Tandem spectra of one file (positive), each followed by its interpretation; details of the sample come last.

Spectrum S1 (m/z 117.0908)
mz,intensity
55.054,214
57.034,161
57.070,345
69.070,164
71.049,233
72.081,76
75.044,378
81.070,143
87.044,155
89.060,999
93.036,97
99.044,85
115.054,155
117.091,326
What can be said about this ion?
Likely formula C6H12O2 ([M+H]+, ion C6H13O2+). Retention time: 10 s.
Peak assignments: 55.054 = C4H7+ (loss of C2H6O2); 57.034 = C3H5O+ (loss of C3H8O); 57.070 = C4H9+ (loss of C2H4O2); 69.070 = C5H9+ (loss of CH4O2); 71.049 = C4H7O+ (loss of C2H6O); 75.044 = C3H7O2+ (loss of C3H6); 81.070 = C6H9+ (loss of 2 H2O); 87.044 = C4H7O2+ (loss of C2H6); 89.060 = C4H9O2+ (loss of C2H4); 117.091 = C6H13O2+ (precursor)
Candidates for C6H12O2 [M+H]+, with the chance of each: hexanoate, CCCCCC(=O)O (36%); 2-Methylvaleric Acid, CCCC(C)C(=O)O (11%); 4-Methylvaleric acid, CC(C)CCC(=O)O (5%); 2-ethylbutyric acid, CCC(CC)C(=O)O (4%); other (44%)

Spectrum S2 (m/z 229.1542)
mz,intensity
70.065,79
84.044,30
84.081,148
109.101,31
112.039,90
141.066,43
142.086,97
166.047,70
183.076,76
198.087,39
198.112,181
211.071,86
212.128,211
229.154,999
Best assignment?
The ion is C11H21N2O3+. Retention time: 23 s.
Peak assignments: 70.065 = C4H8N+ (loss of C7H13NO3); 84.044 = C4H6NO+ (loss of C7H15NO2); 84.081 = C5H10N+ (loss of C6H11NO3); 109.101 = C8H13+ (loss of C3H8N2O3); 112.039 = C5H6NO2+ (loss of C6H15NO); 141.066 = C6H9N2O2+ (loss of C5H12O); 142.086 = C7H12NO2+ (loss of C4H9NO); 198.112 = C10H16NO3+ (loss of CH5N); 212.128 = C11H18NO3+ (loss of NH3); 229.154 = C11H21N2O3+ (precursor)

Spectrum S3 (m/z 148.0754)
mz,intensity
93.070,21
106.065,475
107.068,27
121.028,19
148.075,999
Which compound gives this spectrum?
The ion is C9H10NO+. Retention time: 46 s.
Peak assignments: 93.070 = C7H9+ (loss of C2HNO); 106.065 = C7H8N+ (loss of C2H2O); 148.075 = C9H10NO+ (precursor)

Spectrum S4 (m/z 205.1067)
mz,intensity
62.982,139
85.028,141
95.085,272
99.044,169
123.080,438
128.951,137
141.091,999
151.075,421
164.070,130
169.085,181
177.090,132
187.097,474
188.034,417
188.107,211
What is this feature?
The ion is C9H17O5+. This ion alone may not settle the call. Retention time: 126 s.
Peak assignments: 85.028 = C4H5O2+ (loss of C5H12O3); 95.085 = C7H11+ (loss of C2H6O5); 99.044 = C5H7O2+ (loss of C4H10O3); 123.080 = C8H11O+ (loss of CH6O4); 141.091 = C8H13O2+ (loss of CH2O2 + H2O); 151.075 = C9H11O2+ (loss of 3 H2O); 169.085 = C9H13O3+ (loss of 2 H2O); 187.097 = C9H15O4+ (loss of H2O)

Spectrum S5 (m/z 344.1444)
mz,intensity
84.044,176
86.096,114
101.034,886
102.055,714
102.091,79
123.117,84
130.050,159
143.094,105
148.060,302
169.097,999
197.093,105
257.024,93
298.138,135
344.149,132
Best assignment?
Likely formula C14H21N3O7 ([M+H]+, ion C14H22N3O7+). Retention time: 167 s.
Peak assignments: 84.044 = C4H6NO+; 86.096 = C5H12N+; 101.034 = C3H5N2O2+; 102.055 = C4H8NO2+; 102.091 = C5H12NO+; 123.117 = C9H15+; 130.050 = C5H8NO3+; 148.060 = C5H10NO4+ (loss of C9H12N2O3); 169.097 = C8H13N2O2+ (loss of C6H9NO5); 298.138 = C13H20N3O5+ (loss of CH2O2)

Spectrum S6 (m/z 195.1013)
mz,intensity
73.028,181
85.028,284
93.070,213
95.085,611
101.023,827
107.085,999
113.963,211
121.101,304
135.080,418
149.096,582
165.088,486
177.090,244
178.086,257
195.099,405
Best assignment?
The ion is C11H15O3+. Retention time: 200 s.
Peak assignments: 73.028 = C3H5O2+ (loss of C8H10O); 85.028 = C4H5O2+ (loss of C7H10O); 93.070 = C7H9+ (loss of C4H6O3); 95.085 = C7H11+ (loss of C4H4O3); 101.023 = C4H5O3+ (loss of C7H10); 107.085 = C8H11+ (loss of C3H4O3); 135.080 = C9H11O+ (loss of C2H4O2); 149.096 = C10H13O+ (loss of CH2O2); 177.090 = C11H13O2+ (loss of H2O); 195.099 = C11H15O3+ (precursor)

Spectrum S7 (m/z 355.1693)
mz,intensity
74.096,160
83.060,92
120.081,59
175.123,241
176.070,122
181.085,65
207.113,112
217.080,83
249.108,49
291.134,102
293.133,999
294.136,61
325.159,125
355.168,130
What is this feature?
Likely formula C12H24N6O5 ([M+Na]+, ion C12H24N6NaO5+). This ion alone may not settle the call. Retention time: 201 s.
Peak assignments: 74.096 = C4H12N+; 83.060 = C4H7N2+; 120.081 = C8H10N+; 293.133 = C10H18N6NaO3+ (loss of C2H6O2); 325.159 = C11H22N6NaO4+ (loss of CH2O); 355.168 = C12H24N6NaO5+ (precursor)

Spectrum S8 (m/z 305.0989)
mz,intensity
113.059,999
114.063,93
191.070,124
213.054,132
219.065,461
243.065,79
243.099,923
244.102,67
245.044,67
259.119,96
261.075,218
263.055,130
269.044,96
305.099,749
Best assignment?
Likely formula C14H18O6 ([M+Na]+, ion C14H18NaO6+). Retention time: 217 s.
Peak assignments: 113.059 = C6H9O2+ (loss of C8H9NaO4); 191.070 = C11H11O3+ (loss of C3H7NaO3); 213.054 = C13H9O3+ (loss of CH9NaO3); 219.065 = C12H11O4+ (loss of C2H7NaO2); 243.099 = C13H16NaO3+ (loss of CH2O3); 305.099 = C14H18NaO6+ (precursor)

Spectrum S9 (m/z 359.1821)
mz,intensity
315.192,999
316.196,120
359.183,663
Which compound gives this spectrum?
Likely formula C19H28O5 ([M+Na]+, ion C19H28NaO5+). Retention time: 245 s.
Peak assignments: 315.192 = C18H28NaO3+ (loss of CO2); 359.183 = C19H28NaO5+ (precursor)

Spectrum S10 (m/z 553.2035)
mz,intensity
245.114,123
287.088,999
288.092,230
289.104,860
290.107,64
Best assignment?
Likely formula C28H34O10 ([M+Na]+, ion C28H34NaO10+). Retention time: 250 s.
Peak assignments: 245.114 = C13H18NaO3+; 287.088 = C14H16NaO5+; 289.104 = C14H18NaO5+

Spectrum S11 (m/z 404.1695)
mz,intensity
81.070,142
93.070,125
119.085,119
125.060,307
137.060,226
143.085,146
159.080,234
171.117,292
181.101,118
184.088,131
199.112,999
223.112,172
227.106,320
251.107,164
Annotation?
Tentative composition C21H26NO7+. This ion alone may not settle the call. Retention time: 264 s.
Peak assignments: 81.070 = C6H9+; 93.070 = C7H9+; 119.085 = C9H11+; 125.060 = C7H9O2+; 137.060 = C8H9O2+; 143.085 = C11H11+; 159.080 = C11H11O+; 171.117 = C13H15+; 181.101 = C14H13+; 184.088 = C13H12O+•; 199.112 = C14H15O+; 223.112 = C16H15O+ (loss of C5H11NO6); 227.106 = C15H15O2+ (loss of C6H11NO5); 251.107 = C17H15O2+ (loss of C4H11NO5)

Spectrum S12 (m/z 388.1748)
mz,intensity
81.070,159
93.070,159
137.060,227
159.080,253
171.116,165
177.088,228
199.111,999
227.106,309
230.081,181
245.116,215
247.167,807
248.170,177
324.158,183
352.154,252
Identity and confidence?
Likely formula C21H25NO6 ([M+H]+, ion C21H26NO6+). Retention time: 276 s.
Peak assignments: 81.070 = C6H9+; 93.070 = C7H9+; 137.060 = C8H9O2+; 159.080 = C11H11O+; 171.116 = C13H15+; 199.111 = C14H15O+ (loss of C7H11NO5); 227.106 = C15H15O2+ (loss of C6H11NO4); 230.081 = C13H12NO3+ (loss of C8H14O3); 245.116 = C15H17O3+ (loss of C6H9NO3); 324.158 = C20H22NO3+ (loss of CH2O2 + H2O); 352.154 = C21H22NO4+ (loss of 2 H2O)
Candidates for C21H25NO6 [M+H]+, with the chance of each: CC=C(C=C(C)C=CC=CC=C(C)C(=O)C1C(=O)NC2(O)CCOC12)C(=O)O (19%); CC=C(C=C(C)C=CC=CC=C(C)C(=O)C12OC1C(C)(O)NC2=O)C(=O)OC (in silico) (4%); other (77%)

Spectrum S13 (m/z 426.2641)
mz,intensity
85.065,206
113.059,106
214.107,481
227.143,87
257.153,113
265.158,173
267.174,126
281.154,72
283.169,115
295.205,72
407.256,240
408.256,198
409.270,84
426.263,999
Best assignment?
The ion is C26H36NO4+. Retention time: 281 s.
Peak assignments: 85.065 = C5H9O+; 113.059 = C6H9O2+; 214.107 = C10H16NO4+; 227.143 = C16H19O+ (loss of C10H17NO3); 257.153 = C17H21O2+ (loss of C9H15NO2); 265.158 = C19H21O+ (loss of C7H15NO3); 267.174 = C19H23O+ (loss of C7H13NO3); 281.154 = C19H21O2+ (loss of C7H15NO2); 283.169 = C19H23O2+ (loss of C7H13NO2); 295.205 = C21H27O+ (loss of C5H9NO3); 426.263 = C26H36NO4+ (precursor)

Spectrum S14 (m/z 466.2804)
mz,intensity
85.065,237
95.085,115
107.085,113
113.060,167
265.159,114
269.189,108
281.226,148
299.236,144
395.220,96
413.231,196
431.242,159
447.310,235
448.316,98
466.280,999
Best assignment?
Likely formula C25H36O7 ([M+NH4]+, ion C25H40NO7+). Retention time: 282 s.
Peak assignments: 85.065 = C5H9O+; 95.085 = C7H11+; 107.085 = C8H11+; 113.060 = C6H9O2+; 269.189 = C19H25O+ (loss of C6H15NO6); 281.226 = C21H29+ (loss of C4H11NO7); 299.236 = C21H31O+ (loss of C4H9NO6); 395.220 = C25H31O4+ (loss of H9NO3); 413.231 = C25H33O5+ (loss of 2 H2O + NH3); 431.242 = C25H35O6+ (loss of H2O + NH3); 466.280 = C25H40NO7+ (precursor)

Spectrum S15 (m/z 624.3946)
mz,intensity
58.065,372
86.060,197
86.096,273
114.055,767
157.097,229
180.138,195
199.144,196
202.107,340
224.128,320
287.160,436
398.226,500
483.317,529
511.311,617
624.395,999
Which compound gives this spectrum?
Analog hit: Destruxin C | CCC(C)C1NC(=O)C2CCCN2C(=O)C(CC(C)CO)OC(=O)CCNC(=O)C(C)N(C)C(=O)C(C(C)C)N(C)C1=O | [M+H]+ | delta +14.0157 | +CH2. Likely C31H53N5O8, observed as [M+H]+. Most simply one more CH2 (methylated form or homolog), position undetermined. Treat the relationship as a lead only. Retention time: 285 s.
Peak assignments: 58.065 = C3H8N+; 86.060 = C4H8NO+; 86.096 = C5H12N+; 114.055 = C5H8NO2+; 157.097 = C7H13N2O2+; 180.138 = C11H18NO+; 199.144 = C10H19N2O2+; 202.107 = C9H16NO4+; 224.128 = C12H18NO3+; 287.160 = C13H23N2O5+; 483.317 = C24H43N4O6+ (loss of C7H11NO2); 511.311 = C25H43N4O7+ (loss of C6H11NO); 624.395 = C31H54N5O8+ (precursor)

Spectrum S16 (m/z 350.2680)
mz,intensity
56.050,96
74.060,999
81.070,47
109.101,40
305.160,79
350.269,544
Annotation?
The ion is C21H36NO3+. Retention time: 288 s.
Peak assignments: 56.050 = C3H6N+; 74.060 = C3H8NO+; 81.070 = C6H9+; 109.101 = C8H13+; 350.269 = C21H36NO3+ (precursor)

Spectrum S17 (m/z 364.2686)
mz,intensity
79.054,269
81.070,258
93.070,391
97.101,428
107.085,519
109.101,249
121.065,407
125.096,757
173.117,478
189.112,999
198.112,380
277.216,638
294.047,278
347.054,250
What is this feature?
The ion is C18H38NO6+. Retention time: 293 s.
Peak assignments: 79.054 = C6H7+; 81.070 = C6H9+; 93.070 = C7H9+; 97.101 = C7H13+; 107.085 = C8H11+; 109.101 = C8H13+; 121.065 = C8H9O+; 125.096 = C8H13O+; 173.117 = C9H17O3+ (loss of C9H21NO3); 189.112 = C9H17O4+ (loss of C9H21NO2); 198.112 = C10H16NO3+ (loss of C8H22O3)

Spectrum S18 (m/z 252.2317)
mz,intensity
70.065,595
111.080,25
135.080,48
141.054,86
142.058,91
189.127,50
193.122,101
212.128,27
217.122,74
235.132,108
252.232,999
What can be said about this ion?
The ion is C16H30NO+. Retention time: 293 s.
Peak assignments: 70.065 = C4H8N+ (loss of C12H22O); 111.080 = C7H11O+ (loss of C9H19N); 135.080 = C9H11O+ (loss of C7H19N); 252.232 = C16H30NO+ (precursor)

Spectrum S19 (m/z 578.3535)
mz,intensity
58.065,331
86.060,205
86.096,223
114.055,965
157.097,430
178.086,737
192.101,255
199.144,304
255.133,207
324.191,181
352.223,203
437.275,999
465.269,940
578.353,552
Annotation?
Putatively destruxin A (C29H47N5O7, [M+H]+): C=CCC1OC(=O)CCNC(=O)C(C)N(C)C(=O)C(C(C)C)N(C)C(=O)C(C(C)CC)NC(=O)C2CCCN2C1=O No standard was run, so an isomer is possible. Retention time: 299 s.
Peak assignments: 58.065 = C3H8N+; 86.060 = C4H8NO+; 86.096 = C5H12N+; 114.055 = C5H8NO2+; 157.097 = C7H13N2O2+; 178.086 = C10H12NO2+; 199.144 = C10H19N2O2+; 255.133 = C12H19N2O4+; 324.191 = C16H26N3O4+; 352.223 = C18H30N3O4+; 437.275 = C22H37N4O5+ (loss of C7H11NO2); 465.269 = C23H37N4O6+ (loss of C6H11NO); 578.353 = C29H48N5O7+ (precursor)

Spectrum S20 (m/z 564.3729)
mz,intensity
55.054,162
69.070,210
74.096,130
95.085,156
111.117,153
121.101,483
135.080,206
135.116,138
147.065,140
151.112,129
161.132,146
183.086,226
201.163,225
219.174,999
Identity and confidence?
Likely formula C28H50O10 ([M+NH4]+, ion C28H54NO10+). Retention time: 301 s.
Peak assignments: 55.054 = C4H7+; 69.070 = C5H9+; 95.085 = C7H11+; 111.117 = C8H15+; 135.080 = C9H11O+; 135.116 = C10H15+; 147.065 = C6H11O4+; 151.112 = C10H15O+; 161.132 = C12H17+; 183.086 = C6H15O6+; 201.163 = C15H21+; 219.174 = C15H23O+

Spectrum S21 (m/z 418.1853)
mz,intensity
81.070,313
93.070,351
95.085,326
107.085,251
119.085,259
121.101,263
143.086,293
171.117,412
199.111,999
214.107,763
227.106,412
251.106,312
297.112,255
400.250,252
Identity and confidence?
The ion is C22H28NO7+. Retention time: 302 s.
Peak assignments: 81.070 = C6H9+; 93.070 = C7H9+; 95.085 = C7H11+; 107.085 = C8H11+; 119.085 = C9H11+; 143.086 = C11H11+; 171.117 = C13H15+; 199.111 = C14H15O+; 214.107 = C10H16NO4+; 227.106 = C15H15O2+ (loss of C7H13NO5); 251.106 = C17H15O2+ (loss of C5H13NO5); 297.112 = C18H17O4+ (loss of C4H11NO3)

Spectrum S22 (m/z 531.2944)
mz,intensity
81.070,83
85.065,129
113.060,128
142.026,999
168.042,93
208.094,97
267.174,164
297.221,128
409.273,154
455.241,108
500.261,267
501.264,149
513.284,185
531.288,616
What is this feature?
Unknown. Retention time: 309 s.

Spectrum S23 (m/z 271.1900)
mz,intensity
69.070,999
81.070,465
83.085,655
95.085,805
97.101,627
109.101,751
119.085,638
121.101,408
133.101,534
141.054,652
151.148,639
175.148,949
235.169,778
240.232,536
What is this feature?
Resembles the [M+H]+ spectrum of Neodihydroprotolichesterinic acid (CC1C(=O)OC(CCCCCCCCCC(C)(C)C)C1C(=O)O, m/z 327.2530); the precursor differs by -C4H8. Formula C15H26O4, [M+H]+. The link is tentative. Retention time: 311 s.
Peak assignments: 69.070 = C5H9+; 81.070 = C6H9+ (loss of C9H18O4); 83.085 = C6H11+ (loss of C9H16O4); 95.085 = C7H11+ (loss of C8H16O4); 97.101 = C7H13+ (loss of C8H14O4); 109.101 = C8H13+ (loss of C7H14O4); 119.085 = C9H11+ (loss of C6H16O4); 133.101 = C10H13+ (loss of C5H14O4); 141.054 = C7H9O3+ (loss of C8H18O); 151.148 = C11H19+ (loss of C4H8O4); 175.148 = C13H19+ (loss of C2H8O4); 235.169 = C15H23O2+ (loss of 2 H2O)

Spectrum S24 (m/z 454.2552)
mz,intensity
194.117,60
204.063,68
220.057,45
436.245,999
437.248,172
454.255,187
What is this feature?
Likely formula C25H37NO5 ([M+Na]+, ion C25H37NNaO5+). Retention time: 331 s.
Peak assignments: 194.117 = C11H16NO2+; 204.063 = C9H11NNaO3+; 220.057 = C9H11NNaO4+; 436.245 = C25H35NNaO4+ (loss of H2O); 454.255 = C25H37NNaO5+ (precursor)

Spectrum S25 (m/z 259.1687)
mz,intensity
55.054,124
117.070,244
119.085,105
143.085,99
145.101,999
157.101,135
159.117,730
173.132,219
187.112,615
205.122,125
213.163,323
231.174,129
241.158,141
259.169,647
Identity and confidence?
The ion is C17H23O2+. Retention time: 334 s.
Peak assignments: 55.054 = C4H7+; 117.070 = C9H9+ (loss of C8H14O2); 119.085 = C9H11+ (loss of C8H12O2); 143.085 = C11H11+ (loss of C6H12O2); 145.101 = C11H13+ (loss of C6H10O2); 157.101 = C12H13+ (loss of C5H10O2); 159.117 = C12H15+ (loss of C5H8O2); 173.132 = C13H17+ (loss of C4H6O2); 187.112 = C13H15O+ (loss of C4H8O); 205.122 = C13H17O2+ (loss of C4H6); 213.163 = C16H21+ (loss of CH2O2); 231.174 = C16H23O+ (loss of CO); 241.158 = C17H21O+ (loss of H2O); 259.169 = C17H23O2+ (precursor)

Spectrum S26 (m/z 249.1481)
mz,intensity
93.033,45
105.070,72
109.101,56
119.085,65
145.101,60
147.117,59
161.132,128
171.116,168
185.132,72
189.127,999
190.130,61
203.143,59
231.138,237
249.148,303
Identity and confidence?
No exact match. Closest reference: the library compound, CC1C(=O)OC2C1CCC1(C)C(=O)C(=O)C(O)C(C)C21 ([M+H]+ 281.1384), shifted by -31.9898 (-O2). Formula C15H20O3, [M+H]+. The scaffold is a hypothesis. Retention time: 368 s.
Peak assignments: 105.070 = C8H9+ (loss of C7H12O3); 119.085 = C9H11+ (loss of C6H10O3); 145.101 = C11H13+ (loss of C4H8O3); 147.117 = C11H15+ (loss of C4H6O3); 161.132 = C12H17+ (loss of C3H4O3); 171.116 = C13H15+ (loss of C2H6O3); 185.132 = C14H17+ (loss of CH2O2 + H2O); 189.127 = C13H17O+ (loss of C2H4O2); 203.143 = C14H19O+ (loss of CH2O2); 231.138 = C15H19O2+ (loss of H2O); 249.148 = C15H21O3+ (precursor)

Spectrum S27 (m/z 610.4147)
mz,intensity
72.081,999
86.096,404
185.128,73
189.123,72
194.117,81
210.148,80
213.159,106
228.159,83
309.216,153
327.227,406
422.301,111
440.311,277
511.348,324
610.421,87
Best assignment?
Likely formula C31H55N5O7 ([M+H]+, ion C31H56N5O7+). Class: Peptidomimetics. Retention time: 382 s.
Peak assignments: 72.081 = C4H10N+; 86.096 = C5H12N+; 185.128 = C9H17N2O2+; 189.123 = C8H17N2O3+; 194.117 = C11H16NO2+; 210.148 = C12H20NO2+; 213.159 = C11H21N2O2+; 228.159 = C12H22NO3+; 309.216 = C17H29N2O3+; 327.227 = C17H31N2O4+; 422.301 = C23H40N3O4+ (loss of C8H16N2O3); 440.311 = C23H42N3O5+ (loss of C8H14N2O2); 511.348 = C26H47N4O6+ (loss of C5H9NO); 610.421 = C31H56N5O7+ (precursor)
Candidates for C31H55N5O7 [M+H]+, with the chance of each: CCCCCCCC1CC(=O)NCC(=O)NC(C(C)C)C(=O)NC(CC(C)C)C(=O)NC(C)C(=O)NC(C(C)C)C(=O)O1 (13%); other (87%)

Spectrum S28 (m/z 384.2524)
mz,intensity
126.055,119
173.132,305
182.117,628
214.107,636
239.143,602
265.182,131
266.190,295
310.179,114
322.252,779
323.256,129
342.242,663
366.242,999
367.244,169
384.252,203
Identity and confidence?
Tentative composition C24H34NO3+. Retention time: 387 s.
Peak assignments: 126.055 = C6H8NO2+; 173.132 = C13H17+; 182.117 = C10H16NO2+; 239.143 = C17H19O+ (loss of C7H15NO2); 265.182 = C19H23N+•; 266.190 = C19H24N+ (loss of C5H10O3); 310.179 = C20H24NO2+ (loss of C4H10O); 322.252 = C23H32N+ (loss of CH2O3); 342.242 = C22H32NO2+ (loss of C2H2O); 366.242 = C24H32NO2+ (loss of H2O); 384.252 = C24H34NO3+ (precursor)

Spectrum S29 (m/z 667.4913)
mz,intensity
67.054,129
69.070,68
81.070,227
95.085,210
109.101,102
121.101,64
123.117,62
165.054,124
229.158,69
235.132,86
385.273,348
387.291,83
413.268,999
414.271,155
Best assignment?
C42H67O6+ fits the precursor and fragments; [M+H]+ of C42H66O6. Structure not assigned. Retention time: 392 s.
Peak assignments: 67.054 = C5H7+; 69.070 = C5H9+; 81.070 = C6H9+; 95.085 = C7H11+; 109.101 = C8H13+; 123.117 = C9H15+; 165.054 = C9H9O3+; 229.158 = C16H21O+; 235.132 = C14H19O3+; 385.273 = C25H37O3+; 413.268 = C26H37O4+

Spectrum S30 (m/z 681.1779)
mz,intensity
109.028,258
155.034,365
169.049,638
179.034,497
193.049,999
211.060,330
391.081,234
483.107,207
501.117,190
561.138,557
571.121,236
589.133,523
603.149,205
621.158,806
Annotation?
Likely formula C34H32O15 ([M+H]+, ion C34H33O15+). Retention time: 406 s.
Peak assignments: 109.028 = C6H5O2+; 155.034 = C7H7O4+; 169.049 = C8H9O4+; 179.034 = C9H7O4+; 193.049 = C10H9O4+; 211.060 = C10H11O5+; 391.081 = C22H15O7+; 483.107 = C28H19O8+ (loss of C6H14O7); 501.117 = C28H21O9+ (loss of C6H12O6); 561.138 = C30H25O11+ (loss of C4H8O4); 571.121 = C31H23O11+ (loss of C3H10O4); 589.133 = C31H25O12+ (loss of C3H8O3); 603.149 = C32H27O12+ (loss of C2H6O3); 621.158 = C32H29O13+ (loss of C2H4O2)
Candidates for C34H32O15 [M+H]+, with the chance of each: COC(=O)C12Oc3c(c(O)cc(C)c3-c3ccc4c(c3O)C(=O)C3C(=O)CC(C)C(O)C3(C(=O)OC)O4)C(=O)C1C(=O)CCC2OC(C)=O (20%); COC(=O)C12Oc3cc(C)c(-c4ccc(O)c5c4OC4(C(=O)OC)C(C(=O)CC(C)C4OC(C)=O)C5=O)c(O)c3C(=O)C1C(=O)CCC2O (11%); other (69%)

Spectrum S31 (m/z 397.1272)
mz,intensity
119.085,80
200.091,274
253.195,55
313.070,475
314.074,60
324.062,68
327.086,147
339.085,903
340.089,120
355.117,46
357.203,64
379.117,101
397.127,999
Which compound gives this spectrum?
Likely formula C22H20O7 ([M+H]+, ion C22H21O7+). Retention time: 418 s.
Peak assignments: 119.085 = C9H11+; 313.070 = C17H13O6+ (loss of C5H8O); 327.086 = C18H15O6+ (loss of C4H6O); 339.085 = C19H15O6+ (loss of C3H6O); 355.117 = C20H19O6+ (loss of C2H2O); 379.117 = C22H19O6+ (loss of H2O); 397.127 = C22H21O7+ (precursor)

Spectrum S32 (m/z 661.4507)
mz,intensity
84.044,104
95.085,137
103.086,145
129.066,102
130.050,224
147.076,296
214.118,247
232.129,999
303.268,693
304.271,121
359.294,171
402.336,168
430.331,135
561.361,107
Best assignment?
Likely formula C36H60N4O7 ([M+H]+, ion C36H61N4O7+). Retention time: 427 s.
Peak assignments: 84.044 = C4H6NO+; 95.085 = C7H11+; 103.086 = C4H11N2O+; 129.066 = C5H9N2O2+; 130.050 = C5H8NO3+; 147.076 = C5H11N2O3+; 214.118 = C9H16N3O3+; 232.129 = C9H18N3O4+; 303.268 = C21H35O+; 359.294 = C24H39O2+; 402.336 = C26H44NO2+; 430.331 = C27H44NO3+
Candidates for C36H60N4O7 [M+H]+, with the chance of each: CCCCCCC(C)CCC=C(C)C=CC(=O)C(C)CCC1OC(=O)C(CCC(N)=O)NC(=O)C(C)CNC(=O)C(C)NC(=O)C1C (in silico) (13%); C=C1NC(=O)C(C)C(CCC(C)C(=O)C=CC(C)CCC(C)CCCCCCC)OC(=O)C(CCC(N)=O)NC(=O)C(C)CNC1=O (in silico) (3%); other (84%)

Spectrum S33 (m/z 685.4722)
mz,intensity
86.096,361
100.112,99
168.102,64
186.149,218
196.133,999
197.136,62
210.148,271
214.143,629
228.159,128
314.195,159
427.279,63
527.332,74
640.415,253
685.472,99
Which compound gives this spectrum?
The ion is C35H65N4O9+. Retention time: 442 s.
Peak assignments: 86.096 = C5H12N+; 100.112 = C6H14N+; 168.102 = C9H14NO2+; 186.149 = C10H20NO2+; 196.133 = C11H18NO2+; 210.148 = C12H20NO2+; 214.143 = C11H20NO3+; 228.159 = C12H22NO3+; 314.195 = C16H28NO5+; 427.279 = C22H39N2O6+; 527.332 = C27H47N2O8+ (loss of C8H18N2O); 640.415 = C33H58N3O9+ (loss of C2H7N); 685.472 = C35H65N4O9+ (precursor)

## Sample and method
Organism: Alternaria
MS platform: Q Exactive
Sample metadata: time: 3 weeks; material: fungal culture extract; method: C18 reverse phase, positive ESI, Q Exactive; extract: ethyl acetate
Project: Chemical and Genetic Fungal Diversity
Repository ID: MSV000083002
